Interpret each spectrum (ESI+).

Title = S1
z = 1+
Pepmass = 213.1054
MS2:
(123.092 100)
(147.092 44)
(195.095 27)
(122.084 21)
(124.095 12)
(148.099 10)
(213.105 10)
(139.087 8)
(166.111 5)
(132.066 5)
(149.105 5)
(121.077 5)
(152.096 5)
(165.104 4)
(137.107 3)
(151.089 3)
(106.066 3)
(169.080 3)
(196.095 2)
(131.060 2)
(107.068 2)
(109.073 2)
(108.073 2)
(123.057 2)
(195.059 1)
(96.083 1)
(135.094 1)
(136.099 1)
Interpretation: Likely formula C10H16N2OS ([M+H]+, ion C10H17N2OS+). Likely class: Diazines. (p = 0.97). Elutes at 3.0 min.
Annotated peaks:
  121.077 = C7H9N2+ (loss of C3H8OS)
  123.092 = C7H11N2+ (loss of C3H6OS)
  139.087 = C7H11N2O+ (loss of C3H6S)
  147.092 = C9H11N2+ (loss of CH6OS)
  195.095 = C10H15N2S+ (loss of H2O)
  213.105 = C10H17N2OS+ precursor

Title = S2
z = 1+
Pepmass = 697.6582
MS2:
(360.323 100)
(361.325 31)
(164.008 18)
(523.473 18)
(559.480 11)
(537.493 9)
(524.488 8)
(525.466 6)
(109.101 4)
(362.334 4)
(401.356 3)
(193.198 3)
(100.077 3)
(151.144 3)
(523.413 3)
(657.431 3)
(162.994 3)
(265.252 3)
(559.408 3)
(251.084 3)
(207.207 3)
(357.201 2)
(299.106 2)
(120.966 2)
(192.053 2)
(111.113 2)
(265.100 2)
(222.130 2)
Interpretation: Ion formula C44H86N2NaO2+; adduct and structure open. Another ion of the same compound would help confirm this. (p = 0.93). Elutes at 8.4 min.
Annotated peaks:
  109.101 = C8H13+
  360.323 = C22H43NNaO+
  525.466 = C34H62NaO2+

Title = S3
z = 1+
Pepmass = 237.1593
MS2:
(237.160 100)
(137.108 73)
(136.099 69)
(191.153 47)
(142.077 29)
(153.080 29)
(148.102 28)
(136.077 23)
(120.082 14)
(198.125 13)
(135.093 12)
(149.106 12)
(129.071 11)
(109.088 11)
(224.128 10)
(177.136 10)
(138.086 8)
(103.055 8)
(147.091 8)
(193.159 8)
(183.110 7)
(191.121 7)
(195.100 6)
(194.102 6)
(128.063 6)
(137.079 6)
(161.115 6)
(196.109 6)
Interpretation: Likely formula C13H20N2O2 ([M+H]+, ion C13H21N2O2+). (p = 0.96). Elutes at 3.0 min.
Annotated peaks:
  103.055 = C8H7+
  120.082 = C8H10N+
  129.071 = C10H9+
  135.093 = C8H11N2+
  136.077 = C8H10NO+
  137.108 = C8H13N2+
  147.091 = C9H11N2+ (loss of C4H10O2)
  237.160 = C13H21N2O2+ precursor

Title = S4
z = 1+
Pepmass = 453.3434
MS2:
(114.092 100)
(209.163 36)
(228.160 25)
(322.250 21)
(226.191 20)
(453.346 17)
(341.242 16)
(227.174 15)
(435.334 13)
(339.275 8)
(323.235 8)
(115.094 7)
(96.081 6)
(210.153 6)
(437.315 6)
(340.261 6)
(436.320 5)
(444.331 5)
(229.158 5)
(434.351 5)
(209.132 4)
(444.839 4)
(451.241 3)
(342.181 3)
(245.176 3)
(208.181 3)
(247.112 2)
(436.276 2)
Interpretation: Ion formula C24H45N4O4+; adduct and structure open. Likely class: Lactams. (p = 0.99). Elutes at 3.6 min.
Annotated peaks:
  96.081 = C6H10N+
  114.092 = C6H12NO+
  209.132 = C16H17+
  209.163 = C7H21N4O3+
  226.191 = C12H24N3O+
  227.174 = C12H23N2O2+
  228.160 = C12H22NO3+
  322.250 = C18H32N3O2+
  339.275 = C18H35N4O2+
  340.261 = C18H34N3O3+
  341.242 = C18H33N2O4+
  435.334 = C24H43N4O3+ (loss of H2O)
  436.320 = C24H42N3O4+ (loss of NH3)
  437.315 = C23H41N4O4+ (loss of CH4)
  453.346 = C24H45N4O4+ precursor

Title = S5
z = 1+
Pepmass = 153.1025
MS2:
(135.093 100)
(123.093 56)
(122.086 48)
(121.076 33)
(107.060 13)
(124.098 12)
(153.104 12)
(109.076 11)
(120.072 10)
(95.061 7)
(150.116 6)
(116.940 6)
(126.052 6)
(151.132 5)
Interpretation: Likely formula C8H12N2O ([M+H]+, ion C8H13N2O+). (p = 0.94). Elutes at 1.0 min.
Candidates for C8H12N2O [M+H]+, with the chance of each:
  2-(3,6-dimethylpyrazin-2-yl)ethanol, Cc1cnc(C)c(CCO)n1 (0.30)
  2-(5,6-dimethylpyrazin-2-yl)ethanol, Cc1ncc(CCO)nc1C (0.07)
  Cc1cnc(CCO)c(C)n1 (in silico) (0.06)
  not listed (0.57)
Annotated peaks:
  95.061 = C5H7N2+ (loss of C3H6O)
  107.060 = C6H7N2+ (loss of C2H6O)
  109.076 = C6H9N2+ (loss of C2H4O)
  121.076 = C7H9N2+ (loss of CH4O)
  123.093 = C7H11N2+ (loss of CH2O)
  135.093 = C8H11N2+ (loss of H2O)
  153.104 = C8H13N2O+ precursor

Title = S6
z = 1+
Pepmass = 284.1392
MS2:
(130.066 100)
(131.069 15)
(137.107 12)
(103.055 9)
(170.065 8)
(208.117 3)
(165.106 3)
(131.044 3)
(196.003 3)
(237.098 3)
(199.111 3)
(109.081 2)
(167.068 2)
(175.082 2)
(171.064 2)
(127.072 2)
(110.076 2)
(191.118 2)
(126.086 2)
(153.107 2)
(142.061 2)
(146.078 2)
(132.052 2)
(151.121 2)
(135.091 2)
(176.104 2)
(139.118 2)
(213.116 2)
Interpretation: Likely formula C16H17N3O2 ([M+H]+, ion C16H18N3O2+). Likely class: Indoles and derivatives. (p = 1.00). Elutes at 3.2 min.
Candidates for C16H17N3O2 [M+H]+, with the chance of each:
  cyclo(L-Trp-L-Pro), O=C1NC(Cc2c[nH]c3ccccc23)C(=O)N2CCCC12 (0.07)
  CC=C1NC(=O)C(Cc2c[nH]c3ccccc23)N(C)C1=O (0.03)
  not listed (0.90)
Annotated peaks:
  103.055 = C8H7+
  130.066 = C9H8N+
  137.107 = C8H13N2+

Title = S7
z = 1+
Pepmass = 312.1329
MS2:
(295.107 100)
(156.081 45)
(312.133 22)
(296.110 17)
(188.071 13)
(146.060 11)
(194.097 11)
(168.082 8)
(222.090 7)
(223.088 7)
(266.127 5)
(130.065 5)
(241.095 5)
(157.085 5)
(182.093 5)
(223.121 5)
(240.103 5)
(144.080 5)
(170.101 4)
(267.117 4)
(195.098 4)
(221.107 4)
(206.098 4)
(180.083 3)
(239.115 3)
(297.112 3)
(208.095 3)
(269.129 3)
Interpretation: Ion formula C17H18N3O3+; adduct and structure open. (p = 0.99). Elutes at 3.8 min.
Annotated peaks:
  130.065 = C9H8N+
  144.080 = C10H10N+
  146.060 = C9H8NO+
  156.081 = C11H10N+
  168.082 = C12H10N+
  182.093 = C8H12N3O2+
  188.071 = C11H10NO2+
  194.097 = C14H12N+
  222.090 = C15H12NO+ (loss of C2H6N2O2)
  223.088 = C14H11N2O+ (loss of C3H7NO2)
  240.103 = C15H14NO2+ (loss of C2H4N2O)
  295.107 = C17H15N2O3+ (loss of NH3)
  312.133 = C17H18N3O3+ precursor

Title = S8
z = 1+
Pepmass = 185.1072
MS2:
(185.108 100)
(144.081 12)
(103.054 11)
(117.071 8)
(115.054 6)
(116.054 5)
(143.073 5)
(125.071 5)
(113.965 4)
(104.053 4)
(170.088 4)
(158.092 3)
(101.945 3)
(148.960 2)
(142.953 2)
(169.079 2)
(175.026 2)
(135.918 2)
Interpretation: Ion formula C12H13N2+; adduct and structure open. (p = 0.99). Elutes at 4.7 min.
Annotated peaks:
  103.054 = C8H7+ (loss of C4H6N2)
  115.054 = C9H7+ (loss of C3H6N2)
  117.071 = C9H9+ (loss of C3H4N2)
  144.081 = C10H10N+ (loss of C2H3N)
  185.108 = C12H13N2+ precursor

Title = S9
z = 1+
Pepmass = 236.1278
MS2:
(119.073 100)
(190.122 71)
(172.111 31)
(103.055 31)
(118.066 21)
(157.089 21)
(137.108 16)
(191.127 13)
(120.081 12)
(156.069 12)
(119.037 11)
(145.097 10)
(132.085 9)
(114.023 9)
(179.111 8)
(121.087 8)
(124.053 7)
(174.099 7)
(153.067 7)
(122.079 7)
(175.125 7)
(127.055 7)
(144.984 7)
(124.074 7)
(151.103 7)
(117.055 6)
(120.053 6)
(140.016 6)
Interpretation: Likely formula C13H17NO3 ([M+H]+, ion C13H18NO3+). (p = 0.85). Elutes at 1.1 min.
Annotated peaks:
  103.055 = C8H7+
  117.055 = C5H9O3+
  118.066 = C8H8N+
  120.081 = C8H10N+
  121.087 = C5H13O3+
  127.055 = C10H7+
  190.122 = C12H16NO+ (loss of CH2O2)

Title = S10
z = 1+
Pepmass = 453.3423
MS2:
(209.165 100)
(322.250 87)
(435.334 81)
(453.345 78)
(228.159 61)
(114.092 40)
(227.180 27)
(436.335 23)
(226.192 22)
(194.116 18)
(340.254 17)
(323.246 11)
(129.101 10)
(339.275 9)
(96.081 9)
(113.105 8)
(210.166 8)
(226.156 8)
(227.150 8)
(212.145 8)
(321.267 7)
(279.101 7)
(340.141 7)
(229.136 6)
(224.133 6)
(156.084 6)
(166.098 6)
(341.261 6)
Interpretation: Ion formula C24H45N4O4+; adduct and structure open. Likely class: Lactams. (p = 0.99). Elutes at 3.1 min.
Annotated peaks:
  96.081 = C6H10N+
  114.092 = C6H12NO+
  129.101 = C6H13N2O+
  166.098 = C8H12N3O+
  209.165 = C12H21N2O+
  212.145 = C15H18N+
  226.156 = C11H20N3O2+
  226.192 = C12H24N3O+
  227.150 = C10H19N4O2+
  227.180 = C17H23+
  229.136 = C14H17N2O+
  321.267 = C18H33N4O+
  322.250 = C18H32N3O2+
  323.246 = C17H31N4O2+
  339.275 = C18H35N4O2+
  341.261 = C22H33N2O+
  435.334 = C24H43N4O3+ (loss of H2O)
  453.345 = C24H45N4O4+ precursor

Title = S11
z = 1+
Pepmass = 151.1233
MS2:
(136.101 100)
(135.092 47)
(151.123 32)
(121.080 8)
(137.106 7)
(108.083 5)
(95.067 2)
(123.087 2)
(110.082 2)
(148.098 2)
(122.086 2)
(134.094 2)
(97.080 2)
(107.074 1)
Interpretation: Likely formula C9H14N2 ([M+H]+, ion C9H15N2+). Likely class: Diazines. (p = 0.99). Elutes at 2.7 min.
Candidates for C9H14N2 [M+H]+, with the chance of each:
  2-ethyl-3,5,6-trimethylpyrazine, CCc1nc(C)c(C)nc1C (0.15)
  3,5-diethyl-2-methylpyrazine, CCc1cnc(C)c(CC)n1 (0.07)
  Diethylmethyl pyrazine, CCc1ncc(C)nc1CC (0.06)
  2,5-diethyl-3-methylpyrazine, CCc1cnc(CC)c(C)n1 (0.04)
  not listed (0.68)
Annotated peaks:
  135.092 = C8H11N2+ (loss of CH4)
  151.123 = C9H15N2+ precursor

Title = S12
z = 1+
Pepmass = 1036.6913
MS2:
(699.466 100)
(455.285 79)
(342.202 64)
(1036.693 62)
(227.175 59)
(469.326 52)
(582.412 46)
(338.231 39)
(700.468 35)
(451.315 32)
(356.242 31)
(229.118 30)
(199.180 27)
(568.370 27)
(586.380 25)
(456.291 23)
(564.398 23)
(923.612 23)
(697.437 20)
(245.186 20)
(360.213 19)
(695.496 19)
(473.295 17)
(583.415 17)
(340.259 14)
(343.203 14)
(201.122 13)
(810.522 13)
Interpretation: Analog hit: Surfactin B | CC(C)CCCCCCCCC1CC(=O)NC(CCC(=O)O)C(=O)NC(CC(C)C)C(=O)NC(CC(C)C)C(=O)NC(C(C)C)C(=O)NC(CC(=O)O)C(=O)NC(CC(C)C)C(=O)NC(CC(C)C)C(=O)O1 | [M+H]+ | delta +14.0157 | +CH2. So [M+H]+ of C53H93N7O13. The link is tentative. Elutes at 7.7 min.
Annotated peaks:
  229.118 = C10H17N2O4+
  245.186 = C12H25N2O3+
  1036.693 = C53H94N7O13+ precursor

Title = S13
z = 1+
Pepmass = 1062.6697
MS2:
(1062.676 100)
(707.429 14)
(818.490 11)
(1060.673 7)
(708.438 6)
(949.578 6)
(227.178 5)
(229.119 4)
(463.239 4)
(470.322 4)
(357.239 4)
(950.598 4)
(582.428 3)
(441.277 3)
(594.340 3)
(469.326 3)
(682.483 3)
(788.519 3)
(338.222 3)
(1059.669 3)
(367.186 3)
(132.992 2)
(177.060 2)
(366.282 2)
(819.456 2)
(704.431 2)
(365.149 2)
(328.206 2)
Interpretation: Likely formula C52H93N7O14 ([M+Na]+, ion C52H93N7NaO14+). Likely class: Carboxylic acids and derivatives. Another ion of the same compound would help confirm this. (p = 0.90). Elutes at 6.9 min.

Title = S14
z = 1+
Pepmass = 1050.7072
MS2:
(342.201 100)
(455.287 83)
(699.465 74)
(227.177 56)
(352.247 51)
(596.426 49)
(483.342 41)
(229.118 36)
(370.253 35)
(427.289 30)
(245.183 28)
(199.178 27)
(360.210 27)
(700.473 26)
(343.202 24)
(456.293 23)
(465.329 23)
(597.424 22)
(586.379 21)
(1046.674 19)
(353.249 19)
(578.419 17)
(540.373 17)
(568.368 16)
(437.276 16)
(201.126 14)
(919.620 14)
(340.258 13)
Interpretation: Likely formula C54H95N7O13 ([M+H]+, ion C54H96N7O13+). (p = 0.97). Elutes at 7.9 min.
Annotated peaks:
  227.177 = C12H23N2O2+
  229.118 = C10H17N2O4+

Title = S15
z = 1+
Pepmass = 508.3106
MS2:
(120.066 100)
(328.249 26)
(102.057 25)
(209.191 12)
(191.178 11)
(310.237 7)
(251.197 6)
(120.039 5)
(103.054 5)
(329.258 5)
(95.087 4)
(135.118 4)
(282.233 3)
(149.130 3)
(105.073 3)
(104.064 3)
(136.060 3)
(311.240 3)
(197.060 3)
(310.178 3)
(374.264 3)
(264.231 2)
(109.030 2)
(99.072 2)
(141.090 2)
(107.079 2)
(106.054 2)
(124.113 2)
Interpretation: Likely formula C24H45NO10 ([M+H]+, ion C24H46NO10+). Likely class: Fatty Acyls. (p = 0.91). Elutes at 4.0 min.
Annotated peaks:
  95.087 = C7H11+
  102.057 = C4H8NO2+
  103.054 = C8H7+
  120.066 = C4H10NO3+
  191.178 = C14H23+
  209.191 = C14H25O+
  310.237 = C18H32NO3+
  328.249 = C18H34NO4+

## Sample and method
Sample origin: Bacillus subtilis
Instrument: maXis
Strain: EA-CB0015
Genotype: morphotype T
Title: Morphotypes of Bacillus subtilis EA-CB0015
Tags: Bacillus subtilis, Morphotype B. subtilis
